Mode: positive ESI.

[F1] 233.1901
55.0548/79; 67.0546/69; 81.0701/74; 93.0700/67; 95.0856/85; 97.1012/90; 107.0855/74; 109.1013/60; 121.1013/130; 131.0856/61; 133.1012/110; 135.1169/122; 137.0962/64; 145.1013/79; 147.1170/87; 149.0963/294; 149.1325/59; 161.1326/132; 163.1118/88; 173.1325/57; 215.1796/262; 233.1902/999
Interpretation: The ion is C16H25O+. RT 279 s.
Peak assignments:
  233.1902 = C16H25O+ (precursor)
  215.1796 = C16H23+ loss of H2O
  173.1325 = C13H17+ loss of C3H8O
  163.1118 = C11H15O+ loss of C5H10
  161.1326 = C12H17+ loss of C4H8O
  149.1325 = C11H17+ loss of C5H8O
  149.0963 = C10H13O+ loss of C6H12
  147.1170 = C11H15+ loss of C5H10O
  145.1013 = C11H13+ loss of C5H12O
  137.0962 = C9H13O+ loss of C7H12
  135.1169 = C10H15+ loss of C6H10O
  133.1012 = C10H13+ loss of C6H12O
  131.0856 = C10H11+ loss of C6H14O
  121.1013 = C9H13+ loss of C7H12O
  109.1013 = C8H13+ loss of C8H12O
  107.0855 = C8H11+ loss of C8H14O
  97.1012 = C7H13+ loss of C9H12O
  95.0856 = C7H11+ loss of C9H14O
  93.0700 = C7H9+ loss of C9H16O
  81.0701 = C6H9+ loss of C10H16O
  67.0546 = C5H7+ loss of C11H18O
  55.0548 = C4H7+ loss of C12H18O

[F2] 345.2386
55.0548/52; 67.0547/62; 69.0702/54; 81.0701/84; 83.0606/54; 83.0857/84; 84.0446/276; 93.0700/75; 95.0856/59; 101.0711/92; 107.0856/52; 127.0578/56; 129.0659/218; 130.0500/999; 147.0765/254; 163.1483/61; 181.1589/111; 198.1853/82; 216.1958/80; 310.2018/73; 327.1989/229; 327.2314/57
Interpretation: Ion C17H33N2O5+, likely [M+H]+ of C17H32N2O5; structure open. Likely class: Carboxylic acids and derivatives. RT 281 s.
Candidates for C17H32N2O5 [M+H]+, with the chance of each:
  NC(=O)CCC(NC(=O)CCCCCCCCCCCO)C(=O)O (in silico), p=8%
  3-hydroxylauroyl glutamine, CCCCCCCCCC(O)CC(=O)NC(CCC(N)=O)C(=O)O (in silico), p=8%
  CC(O)CCCCCCCCCC(=O)NC(CCC(N)=O)C(=O)O (in silico), p=4%
  other, p=80%
Peak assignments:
  310.2018 = C17H28NO4+ loss of H2O + NH3
  216.1958 = C12H26NO2+ loss of C5H7NO3
  198.1853 = C12H24NO+ loss of C5H9NO4
  181.1589 = C12H21O+ loss of C5H12N2O4
  163.1483 = C12H19+ loss of C5H14N2O5
  147.0765 = C5H11N2O3+ loss of C12H22O2
  130.0500 = C5H8NO3+
  129.0659 = C5H9N2O2+
  107.0856 = C8H11+
  101.0711 = C4H9N2O+
  95.0856 = C7H11+
  93.0700 = C7H9+
  84.0446 = C4H6NO+
  83.0857 = C6H11+
  83.0606 = C4H7N2+
  81.0701 = C6H9+
  69.0702 = C5H9+
  67.0547 = C5H7+
  55.0548 = C4H7+

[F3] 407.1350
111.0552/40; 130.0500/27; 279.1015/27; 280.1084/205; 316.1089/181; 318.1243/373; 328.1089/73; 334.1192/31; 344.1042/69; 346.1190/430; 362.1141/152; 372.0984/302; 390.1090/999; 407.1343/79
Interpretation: The ion is C21H19N4O5+. RT 282 s.
Peak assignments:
  407.1343 = C21H19N4O5+ (precursor)
  390.1090 = C21H16N3O5+ loss of NH3
  372.0984 = C21H14N3O4+ loss of H2O + NH3
  362.1141 = C20H16N3O4+ loss of CH3NO
  346.1190 = C20H16N3O3+ loss of CH3NO2
  344.1042 = C20H14N3O3+ loss of CH5NO2
  328.1089 = C20H14N3O2+ loss of CH5NO3
  318.1243 = C19H16N3O2+ loss of C2H3NO3
  316.1089 = C19H14N3O2+ loss of C2H5NO3
  280.1084 = C16H14N3O2+ loss of C5H5NO3
  111.0552 = C5H7N2O+

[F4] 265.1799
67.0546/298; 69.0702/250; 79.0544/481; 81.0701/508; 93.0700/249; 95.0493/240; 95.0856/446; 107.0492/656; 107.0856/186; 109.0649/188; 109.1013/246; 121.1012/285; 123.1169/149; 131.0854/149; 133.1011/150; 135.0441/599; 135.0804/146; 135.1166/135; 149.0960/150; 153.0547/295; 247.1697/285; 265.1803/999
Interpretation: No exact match. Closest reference: 2-(6-hydroxy-6-methyloctyl)-2H-furan-5-one, CCC(C)(O)CCCCCC1C=CC(=O)O1 ([M+H-H2O]+ 209.1536), shifted by +56.0262 (+C3H4O). Ion formula C16H25O3+. The formula is firmer than the structure. RT 284 s.
Peak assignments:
  265.1803 = C16H25O3+ (precursor)
  247.1697 = C16H23O2+ loss of H2O
  153.0547 = C8H9O3+ loss of C8H16
  149.0960 = C10H13O+ loss of C6H12O2
  135.1166 = C10H15+ loss of C6H10O3
  135.0804 = C9H11O+ loss of C7H14O2
  133.1011 = C10H13+ loss of C6H12O3
  131.0854 = C10H11+ loss of C6H14O3
  123.1169 = C9H15+ loss of C7H10O3
  121.1012 = C9H13+ loss of C7H12O3
  109.1013 = C8H13+ loss of C8H12O3
  109.0649 = C7H9O+ loss of C9H16O2
  107.0856 = C8H11+ loss of C8H14O3
  107.0492 = C7H7O+ loss of C9H18O2
  95.0856 = C7H11+ loss of C9H14O3
  95.0493 = C6H7O+ loss of C10H18O2
  93.0700 = C7H9+ loss of C9H16O3
  81.0701 = C6H9+ loss of C10H16O3
  79.0544 = C6H7+ loss of C10H18O3
  69.0702 = C5H9+ loss of C11H16O3
  67.0546 = C5H7+ loss of C11H18O3

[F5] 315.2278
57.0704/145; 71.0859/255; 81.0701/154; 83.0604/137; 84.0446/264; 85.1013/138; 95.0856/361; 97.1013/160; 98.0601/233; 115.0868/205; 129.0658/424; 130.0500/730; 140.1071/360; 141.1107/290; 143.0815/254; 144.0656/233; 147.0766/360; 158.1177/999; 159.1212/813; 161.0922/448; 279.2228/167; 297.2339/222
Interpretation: The ion is C16H31N2O4+. RT 285 s.
Peak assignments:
  161.0922 = C6H13N2O3+ loss of C10H18O
  158.1177 = C8H16NO2+ loss of C8H15NO2
  147.0766 = C5H11N2O3+ loss of C11H20O
  144.0656 = C6H10NO3+ loss of C10H21NO
  143.0815 = C6H11N2O2+ loss of C10H20O2
  140.1071 = C8H14NO+ loss of C8H17NO3
  130.0500 = C5H8NO3+ loss of C11H23NO
  129.0658 = C5H9N2O2+ loss of C11H22O2
  115.0868 = C5H11N2O+
  98.0601 = C5H8NO+
  97.1013 = C7H13+
  95.0856 = C7H11+
  85.1013 = C6H13+
  84.0446 = C4H6NO+
  83.0604 = C4H7N2+
  81.0701 = C6H9+
  71.0859 = C5H11+
  57.0704 = C4H9+

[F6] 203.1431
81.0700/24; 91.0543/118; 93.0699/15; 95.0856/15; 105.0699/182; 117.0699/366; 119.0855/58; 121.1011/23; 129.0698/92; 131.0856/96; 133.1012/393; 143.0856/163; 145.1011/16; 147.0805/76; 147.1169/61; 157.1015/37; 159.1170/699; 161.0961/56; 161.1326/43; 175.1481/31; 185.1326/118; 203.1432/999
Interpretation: The ion is C14H19O+. RT 287 s.
Peak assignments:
  203.1432 = C14H19O+ (precursor)
  185.1326 = C14H17+ loss of H2O
  175.1481 = C13H19+ loss of CO
  161.1326 = C12H17+ loss of C2H2O
  161.0961 = C11H13O+ loss of C3H6
  159.1170 = C12H15+ loss of C2H4O
  157.1015 = C12H13+ loss of C2H6O
  147.1169 = C11H15+ loss of C3H4O
  147.0805 = C10H11O+ loss of C4H8
  143.0856 = C11H11+ loss of C3H8O
  133.1012 = C10H13+ loss of C4H6O
  131.0856 = C10H11+ loss of C4H8O
  129.0698 = C10H9+ loss of C4H10O
  119.0855 = C9H11+ loss of C5H8O
  117.0699 = C9H9+ loss of C5H10O
  105.0699 = C8H9+ loss of C6H10O
  91.0543 = C7H7+ loss of C7H12O

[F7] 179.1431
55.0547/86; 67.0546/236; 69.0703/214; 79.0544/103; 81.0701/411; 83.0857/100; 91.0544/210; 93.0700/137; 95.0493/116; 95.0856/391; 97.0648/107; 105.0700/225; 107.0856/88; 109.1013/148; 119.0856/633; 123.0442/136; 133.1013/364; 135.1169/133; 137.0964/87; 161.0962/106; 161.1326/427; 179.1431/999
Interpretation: The ion is C12H19O+. RT 287 s.
Candidates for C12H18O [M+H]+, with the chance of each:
  2-(cyclohexen-1-yl)cyclohexan-1-one, O=C1CCCCC1C1=CCCCC1, p=11%
  other, p=89%
Peak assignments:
  179.1431 = C12H19O+ (precursor)
  161.1326 = C12H17+ loss of H2O
  137.0964 = C9H13O+ loss of C3H6
  135.1169 = C10H15+ loss of C2H4O
  133.1013 = C10H13+ loss of C2H6O
  119.0856 = C9H11+ loss of C3H8O
  109.1013 = C8H13+ loss of C4H6O
  107.0856 = C8H11+ loss of C4H8O
  105.0700 = C8H9+ loss of C4H10O
  97.0648 = C6H9O+ loss of C6H10
  95.0856 = C7H11+ loss of C5H8O
  95.0493 = C6H7O+ loss of C6H12
  93.0700 = C7H9+ loss of C5H10O
  91.0544 = C7H7+ loss of C5H12O
  83.0857 = C6H11+ loss of C6H8O
  81.0701 = C6H9+ loss of C6H10O
  79.0544 = C6H7+ loss of C6H12O
  69.0703 = C5H9+ loss of C7H10O
  67.0546 = C5H7+ loss of C7H12O
  55.0547 = C4H7+ loss of C8H12O

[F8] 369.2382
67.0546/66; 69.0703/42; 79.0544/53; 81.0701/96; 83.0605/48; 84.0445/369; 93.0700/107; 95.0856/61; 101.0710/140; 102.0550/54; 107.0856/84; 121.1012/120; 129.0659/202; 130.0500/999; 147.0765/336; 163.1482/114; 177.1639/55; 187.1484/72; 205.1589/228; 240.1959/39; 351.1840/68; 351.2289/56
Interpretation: The ion is C19H33N2O5+. Likely class: Carboxylic acids and derivatives. RT 288 s.
Peak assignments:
  351.2289 = C19H31N2O4+ loss of H2O
  205.1589 = C14H21O+ loss of C5H12N2O4
  187.1484 = C14H19+ loss of C5H14N2O5
  177.1639 = C13H21+ loss of C6H12N2O5
  163.1482 = C12H19+
  147.0765 = C5H11N2O3+
  130.0500 = C5H8NO3+
  129.0659 = C5H9N2O2+
  121.1012 = C9H13+
  107.0856 = C8H11+
  102.0550 = C4H8NO2+
  101.0710 = C4H9N2O+
  95.0856 = C7H11+
  93.0700 = C7H9+
  84.0445 = C4H6NO+
  83.0605 = C4H7N2+
  81.0701 = C6H9+
  79.0544 = C6H7+
  69.0703 = C5H9+
  67.0546 = C5H7+

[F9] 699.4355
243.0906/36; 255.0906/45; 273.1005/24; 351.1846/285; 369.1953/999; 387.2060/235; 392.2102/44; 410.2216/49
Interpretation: Unassigned. RT 288 s.

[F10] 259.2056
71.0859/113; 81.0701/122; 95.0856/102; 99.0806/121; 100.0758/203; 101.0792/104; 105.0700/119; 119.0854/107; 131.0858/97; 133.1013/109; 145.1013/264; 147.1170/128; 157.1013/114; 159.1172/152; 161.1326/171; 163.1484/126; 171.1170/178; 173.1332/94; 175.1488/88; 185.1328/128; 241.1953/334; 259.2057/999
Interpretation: The ion is C18H27O+. Likely class: Fatty Acyls. RT 289 s.
Peak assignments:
  259.2057 = C18H27O+ (precursor)
  241.1953 = C18H25+ loss of H2O
  185.1328 = C14H17+ loss of C4H10O
  175.1488 = C13H19+ loss of C5H8O
  173.1332 = C13H17+ loss of C5H10O
  171.1170 = C13H15+ loss of C5H12O
  163.1484 = C12H19+ loss of C6H8O
  161.1326 = C12H17+ loss of C6H10O
  159.1172 = C12H15+ loss of C6H12O
  157.1013 = C12H13+ loss of C6H14O
  147.1170 = C11H15+ loss of C7H12O
  145.1013 = C11H13+ loss of C7H14O
  133.1013 = C10H13+ loss of C8H14O
  131.0858 = C10H11+ loss of C8H16O
  119.0854 = C9H11+ loss of C9H16O
  105.0700 = C8H9+ loss of C10H18O
  99.0806 = C6H11O+ loss of C12H16
  95.0856 = C7H11+ loss of C11H16O
  81.0701 = C6H9+ loss of C12H18O
  71.0859 = C5H11+ loss of C13H16O

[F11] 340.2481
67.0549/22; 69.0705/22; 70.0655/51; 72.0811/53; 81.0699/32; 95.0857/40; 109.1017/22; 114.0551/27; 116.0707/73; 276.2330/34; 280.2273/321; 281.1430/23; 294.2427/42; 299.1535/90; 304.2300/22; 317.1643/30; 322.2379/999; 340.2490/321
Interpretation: Ion C19H34NO4+, likely [M+H]+ of C19H33NO4; structure open. RT 291 s.
Peak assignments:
  340.2490 = C19H34NO4+ (precursor)
  322.2379 = C19H32NO3+ loss of H2O
  294.2427 = C18H32NO2+ loss of CH2O2
  280.2273 = C17H30NO2+ loss of C2H4O2
  116.0707 = C5H10NO2+
  72.0811 = C4H10N+
  70.0655 = C4H8N+

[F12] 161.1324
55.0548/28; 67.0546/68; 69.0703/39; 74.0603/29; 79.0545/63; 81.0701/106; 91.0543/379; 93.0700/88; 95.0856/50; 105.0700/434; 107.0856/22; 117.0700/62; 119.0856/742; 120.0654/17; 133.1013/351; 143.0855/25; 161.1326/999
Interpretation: The ion is C12H17+. RT 292 s.
Peak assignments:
  161.1326 = C12H17+ (precursor)
  133.1013 = C10H13+ loss of C2H4
  119.0856 = C9H11+ loss of C3H6
  117.0700 = C9H9+ loss of C3H8
  105.0700 = C8H9+ loss of C4H8
  95.0856 = C7H11+ loss of C5H6
  93.0700 = C7H9+ loss of C5H8
  91.0543 = C7H7+ loss of C5H10
  81.0701 = C6H9+ loss of C6H8
  79.0545 = C6H7+ loss of C6H10
  69.0703 = C5H9+ loss of C7H8
  67.0546 = C5H7+ loss of C7H10

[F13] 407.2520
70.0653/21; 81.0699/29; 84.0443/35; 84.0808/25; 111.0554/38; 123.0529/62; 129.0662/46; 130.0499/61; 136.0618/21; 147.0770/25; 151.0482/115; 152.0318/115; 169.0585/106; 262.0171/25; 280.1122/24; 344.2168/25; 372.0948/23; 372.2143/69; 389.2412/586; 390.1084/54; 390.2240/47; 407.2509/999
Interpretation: Ion C20H36N2NaO5+, likely [M+Na]+ of C20H36N2O5; structure open. Likely class: Carboxylic acids and derivatives. RT 292 s.
Peak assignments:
  407.2509 = C20H36N2NaO5+ (precursor)
  389.2412 = C20H34N2NaO4+ loss of H2O
  169.0585 = C5H10N2NaO3+
  152.0318 = C5H7NNaO3+
  151.0482 = C5H8N2NaO2+
  147.0770 = C5H11N2O3+
  130.0499 = C5H8NO3+
  129.0662 = C5H9N2O2+
  123.0529 = C4H8N2NaO+
  111.0554 = C5H7N2O+
  84.0808 = C5H10N+
  84.0443 = C4H6NO+
  81.0699 = C6H9+

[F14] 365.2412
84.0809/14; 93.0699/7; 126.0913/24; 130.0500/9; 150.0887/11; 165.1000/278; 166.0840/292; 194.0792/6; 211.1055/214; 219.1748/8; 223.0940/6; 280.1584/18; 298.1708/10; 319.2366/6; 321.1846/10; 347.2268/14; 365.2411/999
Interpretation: Ion C18H34N2NaO4+, likely [M+Na]+ of C18H34N2O4; structure open. Likely class: Carboxylic acids and derivatives. RT 292 s.
Candidates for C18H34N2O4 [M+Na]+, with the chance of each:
  CCCCCCCCCC(=O)NC(CCCCNC(C)=O)C(=O)O (in silico), p=23%
  other, p=77%
Peak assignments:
  365.2411 = C18H34N2NaO4+ (precursor)
  211.1055 = C8H16N2NaO3+ loss of C10H18O
  166.0840 = C7H13NNaO2+ loss of C11H21NO2
  165.1000 = C7H14N2NaO+
  126.0913 = C7H12NO+
  84.0809 = C5H10N+

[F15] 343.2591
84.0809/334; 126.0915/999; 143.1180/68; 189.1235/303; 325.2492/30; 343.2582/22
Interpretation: Ion C18H35N2O4+, likely [M+H]+ of C18H34N2O4; structure open. Likely class: Carboxylic acids and derivatives. RT 292 s.
Candidates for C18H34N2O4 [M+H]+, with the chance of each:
  CCCCCCCCCC(=O)NC(CCCCNC(C)=O)C(=O)O (in silico), p=17%
  CCCCCCCCCC(=O)NCCCCC(NC(C)=O)C(=O)O (in silico), p=6%
  other, p=77%
Peak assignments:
  343.2582 = C18H35N2O4+ (precursor)
  189.1235 = C8H17N2O3+ loss of C10H18O
  143.1180 = C7H15N2O+
  126.0915 = C7H12NO+
  84.0809 = C5H10N+

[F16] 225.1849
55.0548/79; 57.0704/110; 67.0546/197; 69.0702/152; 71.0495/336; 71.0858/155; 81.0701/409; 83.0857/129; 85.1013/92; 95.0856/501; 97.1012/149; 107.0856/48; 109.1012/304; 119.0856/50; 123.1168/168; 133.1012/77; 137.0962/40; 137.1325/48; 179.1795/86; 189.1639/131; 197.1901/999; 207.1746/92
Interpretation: The ion is C14H25O2+. Likely class: Fatty Acyls. RT 293 s.
Peak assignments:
  207.1746 = C14H23O+ loss of H2O
  197.1901 = C13H25O+ loss of CO
  189.1639 = C14H21+ loss of 2 H2O
  179.1795 = C13H23+ loss of CH2O2
  137.1325 = C10H17+ loss of C4H8O2
  123.1168 = C9H15+ loss of C5H10O2
  119.0856 = C9H11+ loss of C5H14O2
  109.1012 = C8H13+ loss of C6H12O2
  107.0856 = C8H11+ loss of C6H14O2
  97.1012 = C7H13+ loss of C7H12O2
  95.0856 = C7H11+ loss of C7H14O2
  85.1013 = C6H13+ loss of C8H12O2
  83.0857 = C6H11+ loss of C8H14O2
  81.0701 = C6H9+ loss of C8H16O2
  71.0858 = C5H11+ loss of C9H14O2
  71.0495 = C4H7O+ loss of C10H18O
  69.0702 = C5H9+ loss of C9H16O2
  67.0546 = C5H7+ loss of C9H18O2
  57.0704 = C4H9+ loss of C10H16O2
  55.0548 = C4H7+ loss of C10H18O2

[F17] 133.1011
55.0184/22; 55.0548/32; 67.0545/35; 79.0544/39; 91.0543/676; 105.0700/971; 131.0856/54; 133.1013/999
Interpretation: The ion is C10H13+. Possibly an in-source product of F12. RT 293 s.
Peak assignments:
  133.1013 = C10H13+ (precursor)
  105.0700 = C8H9+ loss of C2H4
  91.0543 = C7H7+ loss of C3H6
  79.0544 = C6H7+ loss of C4H6

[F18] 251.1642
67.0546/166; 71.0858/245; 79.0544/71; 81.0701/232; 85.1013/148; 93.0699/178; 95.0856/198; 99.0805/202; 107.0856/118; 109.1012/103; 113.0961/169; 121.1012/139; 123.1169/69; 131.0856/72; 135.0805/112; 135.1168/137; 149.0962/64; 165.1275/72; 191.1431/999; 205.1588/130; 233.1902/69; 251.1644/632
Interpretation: Level 3: related to the [M+H-H2O]+ ion of 2-(6-hydroxy-6-methyloctyl)-2H-furan-5-one, CCC(C)(O)CCCCCC1C=CC(=O)O1, with +C2H2O (+42.0106 Da). That gives C15H23O3+. The formula is firmer than the structure. RT 293 s.
Peak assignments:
  251.1644 = C15H23O3+ (precursor)
  205.1588 = C14H21O+ loss of CH2O2
  191.1431 = C13H19O+ loss of C2H4O2
  165.1275 = C11H17O+ loss of C4H6O2
  149.0962 = C10H13O+ loss of C5H10O2
  135.1168 = C10H15+ loss of C5H8O3
  135.0805 = C9H11O+ loss of C6H12O2
  131.0856 = C10H11+ loss of C5H12O3
  123.1169 = C9H15+ loss of C6H8O3
  121.1012 = C9H13+ loss of C6H10O3
  113.0961 = C7H13O+ loss of C8H10O2
  109.1012 = C8H13+ loss of C7H10O3
  107.0856 = C8H11+ loss of C7H12O3
  99.0805 = C6H11O+ loss of C9H12O2
  95.0856 = C7H11+ loss of C8H12O3
  93.0699 = C7H9+ loss of C8H14O3
  81.0701 = C6H9+ loss of C9H14O3
  79.0544 = C6H7+ loss of C9H16O3
  71.0858 = C5H11+ loss of C10H12O3
  67.0546 = C5H7+ loss of C10H16O3

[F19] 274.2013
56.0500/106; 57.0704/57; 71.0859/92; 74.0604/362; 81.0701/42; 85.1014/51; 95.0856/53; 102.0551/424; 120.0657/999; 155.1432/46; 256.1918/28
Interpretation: Ion C14H28NO4+, likely [M+H]+ of C14H27NO4; structure open. RT 295 s.
Candidates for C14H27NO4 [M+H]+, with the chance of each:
  Thr-C10:0, CCCCCCCCCC(=O)NC(C(=O)O)C(C)O (in silico), p=11%
  other, p=89%
Peak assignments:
  155.1432 = C10H19O+ loss of C4H9NO3
  120.0657 = C4H10NO3+ loss of C10H18O
  102.0551 = C4H8NO2+ loss of C10H20O2
  95.0856 = C7H11+ loss of C7H17NO4
  85.1014 = C6H13+ loss of C8H15NO4
  81.0701 = C6H9+ loss of C8H19NO4
  74.0604 = C3H8NO+
  71.0859 = C5H11+
  57.0704 = C4H9+
  56.0500 = C3H6N+

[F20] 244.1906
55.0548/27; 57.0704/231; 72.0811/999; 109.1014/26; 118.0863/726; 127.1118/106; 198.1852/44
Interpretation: Ion C13H26NO3+, likely [M+H]+ of C13H25NO3; structure open. Likely class: Carboxylic acids and derivatives. RT 295 s.
Candidates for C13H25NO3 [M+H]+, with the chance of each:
  2-(octanoylamino)pentanoic acid, CCCCCCCC(=O)NC(CCC)C(=O)O, p=43%
  Val-C8:0, CCCCCCCC(=O)NC(C(=O)O)C(C)C, p=11%
  other, p=46%
Peak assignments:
  198.1852 = C12H24NO+ loss of CH2O2
  127.1118 = C8H15O+ loss of C5H11NO2
  118.0863 = C5H12NO2+ loss of C8H14O
  72.0811 = C4H10N+ loss of C9H16O3
  57.0704 = C4H9+ loss of C9H17NO3

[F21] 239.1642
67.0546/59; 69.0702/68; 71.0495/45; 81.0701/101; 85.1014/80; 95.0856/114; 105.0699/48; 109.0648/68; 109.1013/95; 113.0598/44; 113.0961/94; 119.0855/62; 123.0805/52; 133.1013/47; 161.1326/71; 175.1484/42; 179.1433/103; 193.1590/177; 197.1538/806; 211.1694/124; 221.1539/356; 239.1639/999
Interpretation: The ion is C14H23O3+. RT 296 s.
Peak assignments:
  239.1639 = C14H23O3+ (precursor)
  221.1539 = C14H21O2+ loss of H2O
  211.1694 = C13H23O2+ loss of CO
  197.1538 = C12H21O2+ loss of C2H2O
  193.1590 = C13H21O+ loss of CH2O2
  179.1433 = C12H19O+ loss of C2H4O2
  175.1484 = C13H19+ loss of CH2O2 + H2O
  161.1326 = C12H17+ loss of C2H6O3
  133.1013 = C10H13+ loss of C4H10O3
  123.0805 = C8H11O+ loss of C6H12O2
  119.0855 = C9H11+ loss of C5H12O3
  113.0961 = C7H13O+ loss of C7H10O2
  113.0598 = C6H9O2+ loss of C8H14O
  109.1013 = C8H13+ loss of C6H10O3
  109.0648 = C7H9O+ loss of C7H14O2
  105.0699 = C8H9+ loss of C6H14O3
  95.0856 = C7H11+ loss of C7H12O3
  85.1014 = C6H13+ loss of C8H10O3
  81.0701 = C6H9+ loss of C8H14O3
  71.0495 = C4H7O+ loss of C10H16O2
  69.0702 = C5H9+ loss of C9H14O3
  67.0546 = C5H7+ loss of C9H16O3

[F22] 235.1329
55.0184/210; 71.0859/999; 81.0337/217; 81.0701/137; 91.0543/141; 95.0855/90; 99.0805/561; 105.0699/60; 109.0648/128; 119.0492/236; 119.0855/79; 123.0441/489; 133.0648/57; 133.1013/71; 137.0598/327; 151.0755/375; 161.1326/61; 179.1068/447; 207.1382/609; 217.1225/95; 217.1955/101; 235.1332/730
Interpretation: The ion is C14H19O3+. RT 296 s.
Peak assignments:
  235.1332 = C14H19O3+ (precursor)
  217.1225 = C14H17O2+ loss of H2O
  207.1382 = C13H19O2+ loss of CO
  179.1068 = C11H15O2+ loss of C3H4O
  161.1326 = C12H17+ loss of C2H2O3
  151.0755 = C9H11O2+ loss of C5H8O
  137.0598 = C8H9O2+ loss of C6H10O
  133.1013 = C10H13+ loss of C4H6O3
  133.0648 = C9H9O+ loss of C5H10O2
  123.0441 = C7H7O2+ loss of C7H12O
  119.0855 = C9H11+ loss of C5H8O3
  119.0492 = C8H7O+ loss of C6H12O2
  109.0648 = C7H9O+ loss of C7H10O2
  105.0699 = C8H9+ loss of C6H10O3
  99.0805 = C6H11O+ loss of C8H8O2
  95.0855 = C7H11+ loss of C7H8O3
  91.0543 = C7H7+ loss of C7H12O3
  81.0701 = C6H9+ loss of C8H10O3
  81.0337 = C5H5O+ loss of C9H14O2
  71.0859 = C5H11+ loss of C9H8O3
  55.0184 = C3H3O+ loss of C11H16O2

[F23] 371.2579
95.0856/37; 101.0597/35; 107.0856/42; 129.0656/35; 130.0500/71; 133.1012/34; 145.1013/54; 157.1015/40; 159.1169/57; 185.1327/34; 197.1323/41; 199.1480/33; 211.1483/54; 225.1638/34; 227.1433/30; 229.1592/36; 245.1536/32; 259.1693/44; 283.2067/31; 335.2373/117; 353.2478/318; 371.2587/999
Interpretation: The ion is C24H35O3+. Likely class: Steroids and steroid derivatives. RT 297 s.
Peak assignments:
  371.2587 = C24H35O3+ (precursor)
  353.2478 = C24H33O2+ loss of H2O
  335.2373 = C24H31O+ loss of 2 H2O
  283.2067 = C20H27O+ loss of C4H8O2
  259.1693 = C17H23O2+ loss of C7H12O
  245.1536 = C16H21O2+ loss of C8H14O
  229.1592 = C16H21O+ loss of C8H14O2
  227.1433 = C16H19O+ loss of C8H16O2
  225.1638 = C17H21+ loss of C7H14O3
  211.1483 = C16H19+ loss of C8H16O3
  199.1480 = C15H19+ loss of C9H16O3
  197.1323 = C15H17+ loss of C9H18O3
  185.1327 = C14H17+ loss of C10H18O3
  159.1169 = C12H15+
  157.1015 = C12H13+
  145.1013 = C11H13+
  133.1012 = C10H13+
  107.0856 = C8H11+
  101.0597 = C5H9O2+
  95.0856 = C7H11+

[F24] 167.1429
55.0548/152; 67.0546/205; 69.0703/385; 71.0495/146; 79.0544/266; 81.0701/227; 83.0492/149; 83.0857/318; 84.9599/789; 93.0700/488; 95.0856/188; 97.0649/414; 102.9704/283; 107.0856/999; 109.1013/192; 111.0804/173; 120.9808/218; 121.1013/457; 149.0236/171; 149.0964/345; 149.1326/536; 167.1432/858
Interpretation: The ion is C11H19O+. RT 298 s.
Peak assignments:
  167.1432 = C11H19O+ (precursor)
  149.1326 = C11H17+ loss of H2O
  121.1013 = C9H13+ loss of C2H6O
  111.0804 = C7H11O+ loss of C4H8
  109.1013 = C8H13+ loss of C3H6O
  107.0856 = C8H11+ loss of C3H8O
  97.0649 = C6H9O+ loss of C5H10
  95.0856 = C7H11+ loss of C4H8O
  93.0700 = C7H9+ loss of C4H10O
  83.0857 = C6H11+ loss of C5H8O
  83.0492 = C5H7O+ loss of C6H12
  81.0701 = C6H9+ loss of C5H10O
  79.0544 = C6H7+ loss of C5H12O
  71.0495 = C4H7O+ loss of C7H12
  69.0703 = C5H9+ loss of C6H10O
  67.0546 = C5H7+ loss of C6H12O
  55.0548 = C4H7+ loss of C7H12O

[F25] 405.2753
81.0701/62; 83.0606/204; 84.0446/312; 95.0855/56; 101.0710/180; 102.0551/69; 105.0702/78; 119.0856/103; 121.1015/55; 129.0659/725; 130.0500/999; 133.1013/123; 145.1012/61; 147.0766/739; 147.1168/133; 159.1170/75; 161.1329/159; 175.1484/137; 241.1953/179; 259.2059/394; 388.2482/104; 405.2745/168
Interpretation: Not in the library, but it fragments like FA 20:4 amide of glutamine offset by -28.0313 = -C2H4. So [M+H]+ of C23H36N2O4. Suggests C2H4 fewer (chain two carbons shorter). The formula is firmer than the structure. RT 299 s.
Peak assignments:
  405.2745 = C23H37N2O4+ (precursor)
  259.2059 = C18H27O+ loss of C5H10N2O3
  241.1953 = C18H25+ loss of C5H12N2O4
  175.1484 = C13H19+
  161.1329 = C12H17+
  159.1170 = C12H15+
  147.1168 = C11H15+
  147.0766 = C5H11N2O3+
  145.1012 = C11H13+
  133.1013 = C10H13+
  130.0500 = C5H8NO3+
  129.0659 = C5H9N2O2+
  121.1015 = C9H13+
  119.0856 = C9H11+
  105.0702 = C8H9+
  102.0551 = C4H8NO2+
  101.0710 = C4H9N2O+
  95.0855 = C7H11+
  84.0446 = C4H6NO+
  83.0606 = C4H7N2+
  81.0701 = C6H9+

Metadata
Source given for the study: Bacteria
MS platform: Q Exactive
Run details: strain: JB182; treatment: iron added
Project: Cheese culture extracts 20190516
Tags: cheese, bacteria, siderophore
Accession: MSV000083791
